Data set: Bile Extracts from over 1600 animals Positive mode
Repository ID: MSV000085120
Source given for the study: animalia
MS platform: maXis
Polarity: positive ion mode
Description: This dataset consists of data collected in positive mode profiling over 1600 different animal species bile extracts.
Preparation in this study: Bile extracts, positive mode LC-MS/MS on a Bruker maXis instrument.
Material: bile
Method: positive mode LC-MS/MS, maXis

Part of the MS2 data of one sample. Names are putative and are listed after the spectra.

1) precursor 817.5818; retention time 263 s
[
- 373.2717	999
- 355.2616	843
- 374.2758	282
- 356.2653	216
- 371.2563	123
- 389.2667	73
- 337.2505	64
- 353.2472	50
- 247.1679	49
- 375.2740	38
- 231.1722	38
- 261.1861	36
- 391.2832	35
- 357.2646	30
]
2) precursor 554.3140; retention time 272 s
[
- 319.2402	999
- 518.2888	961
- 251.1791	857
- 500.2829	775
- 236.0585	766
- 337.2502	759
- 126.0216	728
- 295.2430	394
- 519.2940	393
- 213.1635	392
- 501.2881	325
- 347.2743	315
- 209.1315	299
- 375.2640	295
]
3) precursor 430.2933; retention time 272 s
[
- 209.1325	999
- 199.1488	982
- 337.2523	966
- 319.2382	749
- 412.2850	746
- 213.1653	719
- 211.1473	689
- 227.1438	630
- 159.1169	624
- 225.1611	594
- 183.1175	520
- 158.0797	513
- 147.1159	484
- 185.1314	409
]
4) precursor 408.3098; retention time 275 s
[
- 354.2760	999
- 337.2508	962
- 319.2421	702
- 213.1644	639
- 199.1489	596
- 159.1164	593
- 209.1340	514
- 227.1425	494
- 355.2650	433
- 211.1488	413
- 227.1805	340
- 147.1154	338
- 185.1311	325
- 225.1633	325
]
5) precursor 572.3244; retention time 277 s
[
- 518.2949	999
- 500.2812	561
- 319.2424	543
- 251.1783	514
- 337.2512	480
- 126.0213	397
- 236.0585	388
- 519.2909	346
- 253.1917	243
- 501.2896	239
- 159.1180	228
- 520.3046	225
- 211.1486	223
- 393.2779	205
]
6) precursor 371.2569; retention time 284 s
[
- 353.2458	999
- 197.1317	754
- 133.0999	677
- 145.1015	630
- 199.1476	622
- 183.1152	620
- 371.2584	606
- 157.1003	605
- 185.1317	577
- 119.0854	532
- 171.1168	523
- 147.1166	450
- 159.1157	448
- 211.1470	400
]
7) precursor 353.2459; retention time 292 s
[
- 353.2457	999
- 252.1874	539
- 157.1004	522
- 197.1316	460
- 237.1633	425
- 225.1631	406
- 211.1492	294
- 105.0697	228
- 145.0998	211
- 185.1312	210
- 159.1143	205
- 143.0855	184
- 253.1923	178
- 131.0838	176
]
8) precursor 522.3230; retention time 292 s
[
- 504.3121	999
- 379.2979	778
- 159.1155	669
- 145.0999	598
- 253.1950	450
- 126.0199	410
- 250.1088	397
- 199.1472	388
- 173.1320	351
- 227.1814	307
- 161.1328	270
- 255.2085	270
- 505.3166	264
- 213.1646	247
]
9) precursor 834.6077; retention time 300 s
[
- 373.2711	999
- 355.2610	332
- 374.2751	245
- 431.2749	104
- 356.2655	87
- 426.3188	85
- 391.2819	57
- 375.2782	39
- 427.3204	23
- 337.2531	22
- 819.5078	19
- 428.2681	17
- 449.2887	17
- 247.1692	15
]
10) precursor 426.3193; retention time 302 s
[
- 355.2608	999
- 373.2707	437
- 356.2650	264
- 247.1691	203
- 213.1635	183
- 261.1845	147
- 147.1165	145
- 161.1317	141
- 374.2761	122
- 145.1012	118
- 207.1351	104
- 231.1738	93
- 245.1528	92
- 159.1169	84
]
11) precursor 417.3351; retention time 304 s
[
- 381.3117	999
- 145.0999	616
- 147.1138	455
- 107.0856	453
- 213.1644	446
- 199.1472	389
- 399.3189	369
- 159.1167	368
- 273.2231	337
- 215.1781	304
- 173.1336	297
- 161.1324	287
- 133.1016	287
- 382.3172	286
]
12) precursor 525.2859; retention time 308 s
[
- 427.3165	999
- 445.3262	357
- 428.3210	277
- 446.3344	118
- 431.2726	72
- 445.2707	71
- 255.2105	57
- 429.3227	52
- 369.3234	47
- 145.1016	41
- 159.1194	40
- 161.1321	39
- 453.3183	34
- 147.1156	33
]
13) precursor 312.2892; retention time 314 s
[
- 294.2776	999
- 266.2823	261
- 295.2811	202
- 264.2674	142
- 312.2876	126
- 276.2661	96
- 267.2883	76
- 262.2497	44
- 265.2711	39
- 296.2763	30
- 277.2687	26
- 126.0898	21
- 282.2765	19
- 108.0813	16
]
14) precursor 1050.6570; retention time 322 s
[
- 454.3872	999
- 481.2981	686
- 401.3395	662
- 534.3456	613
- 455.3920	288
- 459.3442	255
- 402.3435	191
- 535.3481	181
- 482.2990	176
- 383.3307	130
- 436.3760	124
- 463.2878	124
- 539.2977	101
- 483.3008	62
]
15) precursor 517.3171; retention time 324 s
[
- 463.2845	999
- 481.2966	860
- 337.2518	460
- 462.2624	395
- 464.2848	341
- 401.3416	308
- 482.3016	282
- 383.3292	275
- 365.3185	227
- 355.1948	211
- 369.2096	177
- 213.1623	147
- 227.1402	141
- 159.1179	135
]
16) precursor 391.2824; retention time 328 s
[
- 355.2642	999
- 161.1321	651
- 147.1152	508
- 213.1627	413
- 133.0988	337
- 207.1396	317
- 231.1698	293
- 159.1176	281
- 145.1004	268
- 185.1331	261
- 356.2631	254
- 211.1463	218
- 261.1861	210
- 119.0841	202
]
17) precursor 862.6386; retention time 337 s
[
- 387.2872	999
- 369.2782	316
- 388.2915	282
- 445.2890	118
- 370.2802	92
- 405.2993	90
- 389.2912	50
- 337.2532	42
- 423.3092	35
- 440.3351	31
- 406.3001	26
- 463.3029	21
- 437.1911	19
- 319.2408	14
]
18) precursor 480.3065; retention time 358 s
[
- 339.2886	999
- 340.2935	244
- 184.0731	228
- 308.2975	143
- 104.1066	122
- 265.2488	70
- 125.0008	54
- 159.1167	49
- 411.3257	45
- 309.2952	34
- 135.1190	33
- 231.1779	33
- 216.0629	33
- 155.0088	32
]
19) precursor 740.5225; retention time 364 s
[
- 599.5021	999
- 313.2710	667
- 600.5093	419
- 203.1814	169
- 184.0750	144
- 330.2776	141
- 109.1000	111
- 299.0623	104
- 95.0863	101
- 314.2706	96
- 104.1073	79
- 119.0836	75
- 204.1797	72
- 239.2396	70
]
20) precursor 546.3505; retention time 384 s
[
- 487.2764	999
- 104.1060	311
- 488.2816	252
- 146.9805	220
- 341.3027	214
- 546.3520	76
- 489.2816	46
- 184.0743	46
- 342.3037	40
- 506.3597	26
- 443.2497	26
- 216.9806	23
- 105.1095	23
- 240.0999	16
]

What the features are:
1 (817.5818): The ion is C48H81O10+. Likely class: Steroids and steroid derivatives. Confidence 1.00.
Possible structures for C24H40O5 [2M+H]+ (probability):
  cholic acid, CC(CCC(=O)O)C1CCC2C3C(O)CC4CC(O)CCC4(C)C3CC(O)C12C (30%)
  something else (70%)
2 (554.3140): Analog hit: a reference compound | CC(CCC(O)C(C)C(=O)NCCS(=O)(=O)O)C1CCC2C3C(O)CC4CC(O)CCC4(C)C3CC(O)C12C | [M+H-H2O]+ | delta -2.0157 | -H2. Ion formula C29H48NO7S+. The formula is firmer than the structure.
3 (430.2933): The ion is C26H40NO4+. Likely class: Steroids and steroid derivatives. Confidence 1.00.
4 (408.3098): The ion is C24H42NO4+. Likely class: Steroids and steroid derivatives. Confidence 0.99.
5 (572.3244): Level 3: related to the [M+H]+ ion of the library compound, CC(CCC(O)C(C)C(=O)NCCS(=O)(=O)O)C1CCC2C3C(O)CC4CC(O)CCC4(C)C3CC(O)C12C, with -H2 (-2.0157 Da). That gives C29H49NO8S ([M+H]+). Reads as two fewer hydrogens (one more ring or double bond). The link is tentative.
6 (371.2569): The ion is C24H35O3+. Likely class: Steroids and steroid derivatives.
7 (353.2459): The ion is C24H33O2+. Likely class: Steroids and steroid derivatives.
8 (522.3230): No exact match. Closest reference: Taurocholic acid, CC(CCC(O)=NCCS(=O)(=O)O)C1CCC2C3C(O)CC4CC(O)CCC4(C)C3CC(O)C12C ([M+H-2H2O]+ 480.2778), shifted by +42.0470 (+C3H6). Ion formula C29H48NO5S+. The scaffold is a hypothesis.
9 (834.6077): The ion is C48H84NO10+. Likely class: Steroids and steroid derivatives.
10 (426.3193): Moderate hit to cholic acid, CC(CCC(=O)O)C1CCC2C3C(O)CC4CC(O)CCC4(C)C3CC(O)C12C; C24H40O5 as [M+NH4]+. The formula is firmer than the structure. Class: Lipids and lipid-like molecules / Steroids and steroid derivatives.
11 (417.3351): The ion is C27H45O3+. Likely class: Steroids and steroid derivatives. Confidence 1.00.
12 (525.2859): Ion C26H46NaO7S+, likely [M+Na]+ of C26H46O7S; structure open. Confidence 0.92.
13 (312.2892): Ion C19H38NO2+, likely [M+H]+ of C19H37NO2; structure open.
14 (1050.6570): Ion C54H100NO14S2+, likely [2M+NH4]+ of C27H48O7S; structure open. Likely class: Steroids and steroid derivatives. Another ion of the same compound would help confirm this.
15 (517.3171): Ion C27H49O7S+, likely [M+H]+ of C27H48O7S; structure open. Likely class: Steroids and steroid derivatives. Confidence 0.92.
Possible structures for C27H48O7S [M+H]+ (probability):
  CC(CCCC(C)C1CCC2C3C(O)CC4CC(O)CCC4(C)C3CC(O)C12C)COS(=O)(=O)O (in silico) (11%)
  something else (89%)
16 (391.2824): The ion is C24H39O4+. Likely class: Steroids and steroid derivatives. Confidence 1.00.
17 (862.6386): The ion is C50H88NO10+. Another ion of the same compound would help confirm this. Confidence 0.91.
18 (480.3065): The ion is C23H47NO7P+. Likely class: Glycerophospholipids.
19 (740.5225): The ion is C41H75NO8P+. Likely class: Glycerophospholipids.
20 (546.3505): Lipid LPC 18:0 (C26H54NO7P, [M+Na]+), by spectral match. (lysophosphatidylcholine)
